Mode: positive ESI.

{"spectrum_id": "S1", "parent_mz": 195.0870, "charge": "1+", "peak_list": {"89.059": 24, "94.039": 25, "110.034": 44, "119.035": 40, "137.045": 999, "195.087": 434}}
Likely formula C8H10N4O2 ([M+H]+, ion C8H11N4O2+). Class: Imidazopyrimidines. RT = 4.4 min Collision energy 35.
Structure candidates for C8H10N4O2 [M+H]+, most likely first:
- 9-(3-hydroxypropyl)-1H-purin-6-one, O=c1[nH]cnc2c1ncn2CCCO (0.18)
- 9-(2-hydroxypropyl)-1H-purin-6-one, CC(O)Cn1cnc2c(=O)[nH]cnc21 (0.05)
- OCCCOc1ncnc2nc[nH]c12 (in silico) (0.04)
- none of these (0.73)
Peaks:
- 110.034 C4H4N3O+ (loss of C4H7NO)
- 137.045 C5H5N4O+ (loss of C3H6O)
- 195.087 precursor

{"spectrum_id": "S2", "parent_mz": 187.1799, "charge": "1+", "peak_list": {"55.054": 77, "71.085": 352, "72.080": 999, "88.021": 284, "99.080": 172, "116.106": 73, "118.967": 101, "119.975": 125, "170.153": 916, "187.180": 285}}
Likely formula C10H22N2O ([M+H]+, ion C10H23N2O+). RT = 4.8 min Collision energy 35.
Peaks:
- 55.054 C4H7+ (loss of C6H16N2O)
- 71.085 C5H11+ (loss of C5H12N2O)
- 72.080 C4H10N+ (loss of C6H13NO)
- 99.080 C6H11O+ (loss of C4H12N2)
- 116.106 C6H14NO+ (loss of C4H9N)
- 170.153 C10H20NO+ (loss of NH3)
- 187.180 precursor

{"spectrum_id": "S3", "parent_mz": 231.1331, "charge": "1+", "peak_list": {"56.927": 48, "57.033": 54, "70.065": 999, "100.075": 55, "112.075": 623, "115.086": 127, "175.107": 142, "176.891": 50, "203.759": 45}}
Likely formula C10H18N2O4 ([M+H]+, ion C10H19N2O4+). Class: Carboxylic acids and derivatives. RT = 3.9 min Collision energy 35.
Structure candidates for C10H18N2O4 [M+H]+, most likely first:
- CCC(=O)NCCCC(NC(C)=O)C(=O)O (in silico) (0.09)
- CCC(=O)NC(CCCNC(C)=O)C(=O)O (in silico) (0.07)
- none of these (0.84)
Peaks:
- 57.033 C3H5O+ (loss of C7H14N2O3)
- 70.065 C4H8N+ (loss of C6H11NO4)
- 100.075 C5H10NO+ (loss of C5H9NO3)
- 112.075 C6H10NO+ (loss of C4H9NO3)
- 115.086 C5H11N2O+ (loss of C5H8O3)
- 175.107 C7H15N2O3+ (loss of C3H4O)

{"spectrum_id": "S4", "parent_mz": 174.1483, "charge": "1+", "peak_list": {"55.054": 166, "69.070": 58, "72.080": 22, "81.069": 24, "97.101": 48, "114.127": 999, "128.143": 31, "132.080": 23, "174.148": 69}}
C9H19NO2, seen as [M+H]+. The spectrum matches Imagabalin, CCCC(C)CC(N)CC(=O)O (MSI level 2). (Organic acids and derivatives / Carboxylic acids and derivatives). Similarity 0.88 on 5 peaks. RT = 4.8 min Collision energy 35.
Peaks:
- 55.054 C4H7+ (loss of C5H13NO2)
- 69.070 C5H9+ (loss of C4H11NO2)
- 81.069 C6H9+ (loss of C3H11NO2)
- 97.101 C7H13+ (loss of C2H7NO2)
- 114.127 C7H16N+ (piece *C(N)CC(C)CCC)
- 174.148 precursor

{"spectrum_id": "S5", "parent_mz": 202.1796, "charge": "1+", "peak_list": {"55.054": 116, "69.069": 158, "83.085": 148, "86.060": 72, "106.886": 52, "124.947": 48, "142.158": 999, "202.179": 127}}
Likely formula C11H23NO2 ([M+H]+, ion C11H24NO2+). RT = 3.8 min Collision energy 35.
Peaks:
- 55.054 C4H7+ (loss of C7H17NO2)
- 69.069 C5H9+ (loss of C6H15NO2)
- 83.085 C6H11+ (loss of C5H13NO2)
- 86.060 C4H8NO+ (loss of C7H16O)
- 142.158 C9H20N+ (loss of C2H4O2)
- 202.179 precursor

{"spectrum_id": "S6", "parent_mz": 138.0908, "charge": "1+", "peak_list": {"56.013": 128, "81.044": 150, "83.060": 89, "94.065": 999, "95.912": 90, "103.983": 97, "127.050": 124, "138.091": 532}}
Composition C8H12NO+; not identified further. RT = 4.7 min Collision energy 35.
Peaks:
- 56.013 C2H2NO+ (loss of C6H10)
- 94.065 C6H8N+ (loss of C2H4O)
- 138.091 precursor

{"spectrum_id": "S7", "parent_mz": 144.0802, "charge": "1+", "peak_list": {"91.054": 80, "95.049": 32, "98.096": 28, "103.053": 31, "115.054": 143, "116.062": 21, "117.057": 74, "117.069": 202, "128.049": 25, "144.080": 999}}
Composition C10H10N+; not identified further. RT = 4.0 min Collision energy 35.
Peaks:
- 91.054 C7H7+ (loss of C3H3N)
- 103.053 C8H7+ (loss of C2H3N)
- 115.054 C9H7+ (loss of CH3N)
- 116.062 C9H8+•
- 117.057 C8H7N+•
- 117.069 C9H9+ (loss of HCN)
- 128.049 C9H6N+ (loss of CH4)
- 144.080 precursor

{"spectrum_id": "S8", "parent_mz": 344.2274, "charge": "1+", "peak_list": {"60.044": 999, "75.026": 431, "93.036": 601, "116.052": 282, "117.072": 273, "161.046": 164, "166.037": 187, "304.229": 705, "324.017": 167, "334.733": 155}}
No annotation. RT = 4.5 min Collision energy 35.

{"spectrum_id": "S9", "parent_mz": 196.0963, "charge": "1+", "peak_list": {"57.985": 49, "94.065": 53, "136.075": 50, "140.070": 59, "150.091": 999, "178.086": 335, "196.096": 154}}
Likely formula C10H13NO3 ([M+H]+, ion C10H14NO3+). Class: Pyridines and derivatives. RT = 4.2 min Collision energy 35.
Structure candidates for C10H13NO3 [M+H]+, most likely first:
- Cc1ccc(O)c(CCCC(=O)O)n1 (in silico) (0.09)
- 4-(6-methoxy-2-pyridinyl)butanoic acid, COc1cccc(CCCC(=O)O)n1 (0.04)
- none of these (0.87)
Peaks:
- 94.065 C6H8N+ (loss of C4H6O3)
- 136.075 C8H10NO+ (loss of C2H4O2)
- 140.070 C7H10NO2+ (loss of C3H4O)
- 150.091 C9H12NO+ (loss of CH2O2)
- 178.086 C10H12NO2+ (loss of H2O)
- 196.096 precursor

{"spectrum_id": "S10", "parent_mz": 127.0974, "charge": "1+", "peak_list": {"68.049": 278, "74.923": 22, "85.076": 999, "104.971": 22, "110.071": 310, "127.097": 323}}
Likely formula C5H10N4 ([M+H]+, ion C5H11N4+). Class: Organonitrogen compounds. RT = 4.7 min Collision energy 35.
Structure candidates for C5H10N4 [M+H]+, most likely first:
- 2-(3-cyanopropyl)guanidine, N#CCCCN=C(N)N (0.49)
- 5,6-dihydro-1H-pyridazine-2-carboximidamide, N=C(N)N1C=CCCN1 (0.04)
- none of these (0.47)
Peaks:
- 68.049 C4H6N+ (loss of CH5N3)
- 85.076 C4H9N2+ (loss of CH2N2)
- 110.071 C5H8N3+ (loss of NH3)
- 127.097 precursor

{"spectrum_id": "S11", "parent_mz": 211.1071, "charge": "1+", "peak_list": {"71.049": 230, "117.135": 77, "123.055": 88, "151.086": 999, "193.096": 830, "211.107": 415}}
Composition C10H15N2O3+; not identified further. RT = 4.8 min Collision energy 35.
Peaks:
- 71.049 C4H7O+ (loss of C6H8N2O2)
- 123.055 C6H7N2O+ (loss of C4H8O2)
- 151.086 C8H11N2O+ (loss of C2H4O2)
- 193.096 C10H13N2O2+ (loss of H2O)
- 211.107 precursor

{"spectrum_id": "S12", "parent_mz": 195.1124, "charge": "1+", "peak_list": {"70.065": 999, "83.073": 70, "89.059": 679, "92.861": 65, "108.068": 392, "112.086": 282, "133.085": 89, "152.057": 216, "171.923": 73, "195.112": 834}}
Composition C10H15N2O2+; not identified further. RT = 4.6 min Collision energy 35.
Peaks:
- 70.065 C4H8N+ (loss of C6H7NO2)
- 108.068 C6H8N2+•
- 152.057 C7H8N2O2+•
- 195.112 precursor

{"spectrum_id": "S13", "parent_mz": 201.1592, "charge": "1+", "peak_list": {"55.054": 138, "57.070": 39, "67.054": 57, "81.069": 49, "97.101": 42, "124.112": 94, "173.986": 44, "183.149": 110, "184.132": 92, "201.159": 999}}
Composition C10H21N2O2+; not identified further. RT = 3.8 min Collision energy 35.
Peaks:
- 55.054 C4H7+ (loss of C6H14N2O2)
- 57.070 C4H9+ (loss of C6H12N2O2)
- 67.054 C5H7+ (loss of C5H14N2O2)
- 81.069 C6H9+ (loss of C4H12N2O2)
- 97.101 C7H13+ (loss of C3H8N2O2)
- 124.112 C8H14N+ (loss of C2H7NO2)
- 183.149 C10H19N2O+ (loss of H2O)
- 184.132 C10H18NO2+ (loss of NH3)
- 201.159 precursor

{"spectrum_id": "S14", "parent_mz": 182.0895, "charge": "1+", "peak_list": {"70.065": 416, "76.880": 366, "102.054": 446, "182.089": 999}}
Likely formula C6H13N3O2 ([M+Na]+, ion C6H13N3NaO2+). Another ion of the same compound would help confirm this. RT = 4.6 min Collision energy 35.
Peaks:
- 70.065 C4H8N+ (loss of C2H5N2NaO2)
- 102.054 C4H8NO2+ (loss of C2H5N2Na)
- 182.089 precursor

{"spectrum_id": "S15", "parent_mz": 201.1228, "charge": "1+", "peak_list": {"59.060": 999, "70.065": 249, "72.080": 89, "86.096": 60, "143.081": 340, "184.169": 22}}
Composition C9H17N2O3+; not identified further. RT = 4.3 min Collision energy 35.
Peaks:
- 59.060 C2H7N2+ (loss of C7H10O3)
- 70.065 C4H8N+ (loss of C5H9NO3)
- 72.080 C4H10N+ (loss of C5H7NO3)
- 86.096 C5H12N+ (loss of C4H5NO3)
- 143.081 C6H11N2O2+ (loss of C3H6O)

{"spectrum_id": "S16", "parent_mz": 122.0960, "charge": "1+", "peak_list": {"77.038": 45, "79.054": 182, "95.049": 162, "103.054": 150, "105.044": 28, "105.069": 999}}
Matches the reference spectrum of Phenethylamine. Formula C8H11N, ion [M+H]+, structure c1(CCN)ccccc1. Compound class: Benzenoids > Benzene and substituted derivatives. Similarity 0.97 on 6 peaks. RT = 3.8 min Collision energy 35.
Peaks:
- 77.038 C6H5+ phenyl
- 79.054 C6H7+ (loss of C2H5N)
- 105.069 C8H9+ (loss of NH3)

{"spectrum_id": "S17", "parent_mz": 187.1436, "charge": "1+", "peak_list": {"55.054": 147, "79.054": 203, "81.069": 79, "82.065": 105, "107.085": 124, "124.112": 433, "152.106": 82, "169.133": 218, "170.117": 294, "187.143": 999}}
Likely formula C9H18N2O2 ([M+H]+, ion C9H19N2O2+). RT = 4.6 min Collision energy 35.
Structure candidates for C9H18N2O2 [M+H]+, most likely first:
- N=C(N)CCCCCCCC(=O)O (in silico) (0.12)
- 8-amino-8-imino-2-methyloctanoic acid, CC(CCCCCC(=N)N)C(=O)O (0.08)
- 2-amino-8-iminononanoic acid, CC(=N)CCCCCC(N)C(=O)O (0.06)
- 7-amino-2-ethyl-7-iminoheptanoic acid, CCC(CCCCC(=N)N)C(=O)O (0.04)
- 6-amino-6-imino-2-propylhexanoic acid, CCCC(CCCC(=N)N)C(=O)O (0.03)
- none of these (0.67)
Peaks:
- 55.054 C4H7+ (loss of C5H12N2O2)
- 79.054 C6H7+ (loss of C3H12N2O2)
- 81.069 C6H9+ (loss of C3H10N2O2)
- 82.065 C5H8N+ (loss of C4H11NO2)
- 107.085 C8H11+ (loss of CH8N2O2)
- 124.112 C8H14N+ (loss of CH5NO2)
- 152.106 C9H14NO+ (loss of H2O + NH3)
- 169.133 C9H17N2O+ (loss of H2O)
- 170.117 C9H16NO2+ (loss of NH3)
- 187.143 precursor

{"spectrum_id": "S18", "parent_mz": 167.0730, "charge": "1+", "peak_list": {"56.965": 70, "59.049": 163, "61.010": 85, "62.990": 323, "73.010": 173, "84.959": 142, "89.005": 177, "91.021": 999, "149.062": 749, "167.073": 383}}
Likely formula C6H14O3S ([M+H]+, ion C6H15O3S+). RT = 4.1 min Collision energy 35.
Structure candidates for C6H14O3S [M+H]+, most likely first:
- 3-(3-hydroxypropylsulfinyl)propan-1-ol, O=S(CCCO)CCCO (in silico) (0.09)
- 1-(2-hydroxypropylsulfinyl)propan-2-ol, CC(O)CS(=O)CC(C)O (0.05)
- 3-(3-hydroxypropylsulfanyl)propane-1,2-diol, OCCCSCC(O)CO (in silico) (0.03)
- none of these (0.83)
Peaks:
- 59.049 C3H7O+ (loss of C3H8O2S)
- 61.010 C2H5S+ (loss of C4H10O3)
- 62.990 CH3OS+ (loss of C5H12O2)
- 73.010 C3H5S+ (loss of C3H10O3)
- 89.005 C3H5OS+ (loss of C3H10O2)
- 91.021 C3H7OS+ (loss of C3H8O2)
- 149.062 C6H13O2S+ (loss of H2O)
- 167.073 precursor

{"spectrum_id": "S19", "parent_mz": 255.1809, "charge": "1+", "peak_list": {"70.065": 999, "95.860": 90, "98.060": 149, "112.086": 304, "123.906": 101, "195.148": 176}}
Composition C12H23N4O2+; not identified further. RT = 4.5 min Collision energy 35.
Peaks:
- 70.065 C4H8N+ (loss of C8H15N3O2)
- 98.060 C5H8NO+ (loss of C7H15N3O)
- 112.086 C5H10N3+ (loss of C7H13NO2)
- 195.148 C11H19N2O+ (loss of CH4N2O)

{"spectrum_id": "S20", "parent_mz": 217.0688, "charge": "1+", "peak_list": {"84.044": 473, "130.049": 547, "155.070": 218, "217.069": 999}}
Likely formula C8H10N4O2 ([M+Na]+, ion C8H10N4NaO2+). Class: Imidazopyrimidines. Another ion of the same compound would help confirm this. RT = 4.4 min Collision energy 35.
Peaks:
- 84.044 C4H6NO+ (loss of C4H4N3NaO)
- 130.049 C6H7N2Na+•
- 217.069 precursor

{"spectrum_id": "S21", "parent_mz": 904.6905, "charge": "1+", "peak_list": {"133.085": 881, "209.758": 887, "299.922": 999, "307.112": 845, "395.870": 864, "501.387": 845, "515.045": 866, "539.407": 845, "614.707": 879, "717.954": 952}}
Unassigned. RT = 4.7 min Collision energy 35.

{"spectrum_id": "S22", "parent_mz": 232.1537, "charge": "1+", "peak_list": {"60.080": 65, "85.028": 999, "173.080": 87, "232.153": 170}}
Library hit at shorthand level: CAR 4:0 | C11H22NO4 | [M]+. Belongs to acylcarnitine. RT = 4.1 min Collision energy 35.
Peaks:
- 60.080 C3H10N+ (loss of C8H12O4)
- 85.028 C4H5O2+ (loss of C7H17NO2)
- 173.080 C8H13O4+ (loss of C3H9N)
- 232.153 precursor

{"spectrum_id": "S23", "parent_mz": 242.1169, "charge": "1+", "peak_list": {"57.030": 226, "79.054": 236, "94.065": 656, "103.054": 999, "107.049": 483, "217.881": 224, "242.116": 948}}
Composition C15H16NO2+; not identified further. RT = 4.2 min Collision energy 35.
Structure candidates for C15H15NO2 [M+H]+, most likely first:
- 2-anilino-2-phenylpropanoic acid, CC(Nc1ccccc1)(C(=O)O)c1ccccc1 (0.13)
- 4-[[(3S)-3,4-dihydro-2H-1,4-benzoxazin-3-yl]methyl]phenol, Oc1ccc(CC2COc3ccccc3N2)cc1 (0.07)
- none of these (0.80)
Peaks:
- 79.054 C6H7+ (loss of C9H9NO2)
- 94.065 C6H8N+ (loss of C9H8O2)
- 103.054 C8H7+ (loss of C7H9NO2)
- 107.049 C7H7O+ (loss of C8H9NO)
- 242.116 precursor

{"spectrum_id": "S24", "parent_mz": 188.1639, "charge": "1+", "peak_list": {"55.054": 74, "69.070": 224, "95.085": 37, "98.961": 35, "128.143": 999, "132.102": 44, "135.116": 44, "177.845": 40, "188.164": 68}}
Likely formula C10H21NO2 ([M+H]+, ion C10H22NO2+). Class: Carboxylic acids and derivatives. RT = 4.2 min Collision energy 35.
Peaks:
- 55.054 C4H7+ (loss of C6H15NO2)
- 69.070 C5H9+ (loss of C5H13NO2)
- 128.143 C8H18N+ (loss of C2H4O2)
- 132.102 C6H14NO2+ (loss of C4H8)
- 135.116 C10H15+ (loss of 2 H2O + NH3)
- 188.164 precursor

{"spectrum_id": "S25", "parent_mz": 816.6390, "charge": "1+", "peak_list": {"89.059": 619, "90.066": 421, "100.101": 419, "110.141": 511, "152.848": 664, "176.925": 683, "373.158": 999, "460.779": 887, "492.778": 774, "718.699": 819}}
Unknown. RT = 4.3 min Collision energy 35.

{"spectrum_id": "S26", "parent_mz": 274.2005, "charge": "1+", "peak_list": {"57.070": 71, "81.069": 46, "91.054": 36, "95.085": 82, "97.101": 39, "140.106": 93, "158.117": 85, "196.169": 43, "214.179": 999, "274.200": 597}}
Composition C14H28NO4+; not identified further. RT = 4.0 min Collision energy 35.
Peaks:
- 57.070 C4H9+
- 81.069 C6H9+ (loss of C8H19NO4)
- 95.085 C7H11+ (loss of C7H17NO4)
- 140.106 C8H14NO+ (loss of C6H14O3)
- 158.117 C8H16NO2+ (loss of C6H12O2)
- 196.169 C12H22NO+ (loss of C2H6O3)
- 214.179 C12H24NO2+ (loss of C2H4O2)
- 274.200 precursor

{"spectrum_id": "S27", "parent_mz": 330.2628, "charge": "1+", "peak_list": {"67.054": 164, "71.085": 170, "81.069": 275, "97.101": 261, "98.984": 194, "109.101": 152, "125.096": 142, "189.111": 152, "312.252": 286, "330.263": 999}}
Composition C18H36NO4+; not identified further. RT = 4.4 min Collision energy 35.
Peaks:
- 67.054 C5H7+
- 71.085 C5H11+
- 81.069 C6H9+
- 97.101 C7H13+
- 109.101 C8H13+
- 125.096 C8H13O+
- 189.111 C9H17O4+ (loss of C9H19N)
- 312.252 C18H34NO3+ (loss of H2O)
- 330.263 precursor

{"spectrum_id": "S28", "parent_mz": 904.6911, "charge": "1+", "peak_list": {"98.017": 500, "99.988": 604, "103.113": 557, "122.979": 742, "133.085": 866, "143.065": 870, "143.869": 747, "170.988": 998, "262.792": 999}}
No confident match or formula. RT = 4.4 min Collision energy 35.

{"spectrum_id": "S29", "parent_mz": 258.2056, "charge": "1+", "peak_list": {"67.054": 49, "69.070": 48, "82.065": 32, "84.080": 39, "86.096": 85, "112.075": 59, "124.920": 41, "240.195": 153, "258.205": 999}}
Composition C14H28NO3+; not identified further. RT = 3.8 min Collision energy 35.
Structure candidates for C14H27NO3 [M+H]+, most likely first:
- CC1NC(CCCCCCCC(=O)O)CCC1O (0.13)
- none of these (0.87)
Peaks:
- 67.054 C5H7+ (loss of C9H21NO3)
- 69.070 C5H9+ (loss of C9H19NO3)
- 82.065 C5H8N+ (loss of C9H20O3)
- 84.080 C5H10N+ (loss of C9H18O3)
- 86.096 C5H12N+ (loss of C9H16O3)
- 112.075 C6H10NO+ (loss of C8H18O2)
- 240.195 C14H26NO2+ (loss of H2O)
- 258.205 precursor

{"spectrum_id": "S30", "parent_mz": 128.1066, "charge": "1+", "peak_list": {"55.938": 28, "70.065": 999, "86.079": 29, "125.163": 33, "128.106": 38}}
Composition C7H14NO+; not identified further. RT = 4.4 min Collision energy 35.
Peaks:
- 70.065 C4H8N+ (loss of C3H6O)
- 128.106 precursor

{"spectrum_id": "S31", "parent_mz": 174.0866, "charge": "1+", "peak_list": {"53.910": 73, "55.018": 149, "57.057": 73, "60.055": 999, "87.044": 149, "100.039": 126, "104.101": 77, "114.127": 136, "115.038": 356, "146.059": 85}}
Likely formula C6H11N3O3 ([M+H]+, ion C6H12N3O3+). RT = 4.0 min Collision energy 35.
Peaks:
- 55.018 C3H3O+ (loss of C3H9N3O2)
- 87.044 C4H7O2+ (loss of C2H5N3O)
- 100.039 C4H6NO2+ (loss of C2H6N2O)
- 115.038 C5H7O3+ (loss of CH5N3)

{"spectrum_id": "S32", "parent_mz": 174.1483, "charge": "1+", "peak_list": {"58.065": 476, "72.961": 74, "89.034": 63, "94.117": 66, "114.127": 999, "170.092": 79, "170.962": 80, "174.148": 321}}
Likely formula C9H19NO2 ([M+H]+, ion C9H20NO2+). RT = 4.2 min Collision energy 35.
Structure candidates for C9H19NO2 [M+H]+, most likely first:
- Imagabalin, CCCC(C)CC(N)CC(=O)O (0.21)
- none of these (0.79)
Peaks:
- 58.065 C3H8N+ (loss of C6H12O2)
- 114.127 C7H16N+ (loss of C2H4O2)
- 174.148 precursor

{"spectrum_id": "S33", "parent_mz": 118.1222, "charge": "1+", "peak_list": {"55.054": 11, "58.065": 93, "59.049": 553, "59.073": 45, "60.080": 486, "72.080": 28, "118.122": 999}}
Composition C6H16NO+; not identified further. Class: Organonitrogen compounds. RT = 4.4 min Collision energy 35.
Peaks:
- 58.065 C3H8N+ (loss of C3H8O)
- 59.049 C3H7O+ (loss of C3H9N)
- 60.080 C3H10N+ (loss of C3H6O)
- 72.080 C4H10N+ (loss of C2H6O)
- 118.122 precursor

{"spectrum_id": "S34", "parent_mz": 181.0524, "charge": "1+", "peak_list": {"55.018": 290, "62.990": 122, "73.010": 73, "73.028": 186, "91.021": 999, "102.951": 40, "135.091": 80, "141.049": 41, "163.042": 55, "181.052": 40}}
Likely formula C6H12O4S ([M+H]+, ion C6H13O4S+). RT = 4.7 min Collision energy 35.
Structure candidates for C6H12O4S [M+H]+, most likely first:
- 3-propylsulfonylpropanoic acid, CCCS(=O)(=O)CCC(=O)O (0.24)
- O=C(O)CCS(=O)CCCO (in silico) (0.03)
- none of these (0.73)
Peaks:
- 55.018 C3H3O+ (loss of C3H10O3S)
- 62.990 CH3OS+ (loss of C5H10O3)
- 73.010 C3H5S+ (loss of C3H8O4)
- 73.028 C3H5O2+ (loss of C3H8O2S)
- 91.021 C3H7OS+ (loss of C3H6O3)
- 163.042 C6H11O3S+ (loss of H2O)
- 181.052 precursor

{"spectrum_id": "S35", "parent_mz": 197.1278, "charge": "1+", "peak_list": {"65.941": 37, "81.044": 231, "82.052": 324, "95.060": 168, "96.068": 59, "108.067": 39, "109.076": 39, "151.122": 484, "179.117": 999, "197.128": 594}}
Likely formula C10H16N2O2 ([M+H]+, ion C10H17N2O2+). Class: Fatty Acyls. RT = 4.2 min Collision energy 35.
Structure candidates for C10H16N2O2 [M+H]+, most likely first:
- 7-(1H-imidazol-5-yl)heptanoic acid, O=C(O)CCCCCCc1cnc[nH]1 (0.48)
- 7-(1H-imidazol-2-yl)heptanoic acid, O=C(O)CCCCCCc1ncc[nH]1 (0.05)
- none of these (0.47)
Peaks:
- 81.044 C4H5N2+ (loss of C6H12O2)
- 95.060 C5H7N2+ (loss of C5H10O2)
- 151.122 C9H15N2+ (loss of CH2O2)
- 179.117 C10H15N2O+ (loss of H2O)
- 197.128 precursor

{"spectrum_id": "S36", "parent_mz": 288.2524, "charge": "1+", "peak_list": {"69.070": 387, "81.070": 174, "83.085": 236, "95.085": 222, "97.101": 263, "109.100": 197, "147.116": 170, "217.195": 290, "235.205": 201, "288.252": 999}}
Composition C16H34NO3+; not identified further. RT = 3.9 min Collision energy 35.
Peaks:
- 69.070 C5H9+
- 81.070 C6H9+
- 83.085 C6H11+
- 95.085 C7H11+ (loss of C9H23NO3)
- 97.101 C7H13+ (loss of C9H21NO3)
- 109.100 C8H13+ (loss of C8H21NO3)
- 147.116 C11H15+ (loss of C5H19NO3)
- 217.195 C16H25+ (loss of H9NO3)
- 235.205 C16H27O+ (loss of 2 H2O + NH3)
- 288.252 precursor

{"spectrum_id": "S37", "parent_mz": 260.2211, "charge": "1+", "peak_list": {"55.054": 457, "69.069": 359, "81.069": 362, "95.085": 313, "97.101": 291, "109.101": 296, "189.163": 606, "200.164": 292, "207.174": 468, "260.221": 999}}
Composition C14H30NO3+; not identified further. RT = 4.7 min Collision energy 35.
Peaks:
- 55.054 C4H7+
- 69.069 C5H9+ (loss of C9H21NO3)
- 81.069 C6H9+ (loss of C8H21NO3)
- 95.085 C7H11+ (loss of C7H19NO3)
- 97.101 C7H13+ (loss of C7H17NO3)
- 109.101 C8H13+ (loss of C6H17NO3)
- 189.163 C14H21+ (loss of H9NO3)
- 200.164 C11H22NO2+ (loss of C3H8O)
- 207.174 C14H23O+ (loss of 2 H2O + NH3)
- 260.221 precursor

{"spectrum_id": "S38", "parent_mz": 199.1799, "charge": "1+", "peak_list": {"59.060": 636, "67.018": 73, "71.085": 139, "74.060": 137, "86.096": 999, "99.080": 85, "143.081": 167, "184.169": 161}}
Composition C11H23N2O+; not identified further. RT = 4.3 min Collision energy 35.
Peaks:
- 59.060 C2H7N2+ (loss of C9H16O)
- 67.018 C4H3O+ (loss of C7H20N2)
- 71.085 C5H11+ (loss of C6H12N2O)
- 74.060 C3H8NO+ (loss of C8H15N)
- 86.096 C5H12N+ (loss of C6H11NO)
- 99.080 C6H11O+ (loss of C5H12N2)

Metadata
Organism: Homo sapiens
Mass spectrometer: Obitrap ID-X Tribrid
Study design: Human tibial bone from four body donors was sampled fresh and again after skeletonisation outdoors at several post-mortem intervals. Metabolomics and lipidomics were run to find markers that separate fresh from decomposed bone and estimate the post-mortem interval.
Sample: decomposition stage: Skeletonised; method: HILIC, positive ESI, metabolomics; time: 872 days post-mortem; material: tibial bone; clinical group: deceased body donor
Dataset: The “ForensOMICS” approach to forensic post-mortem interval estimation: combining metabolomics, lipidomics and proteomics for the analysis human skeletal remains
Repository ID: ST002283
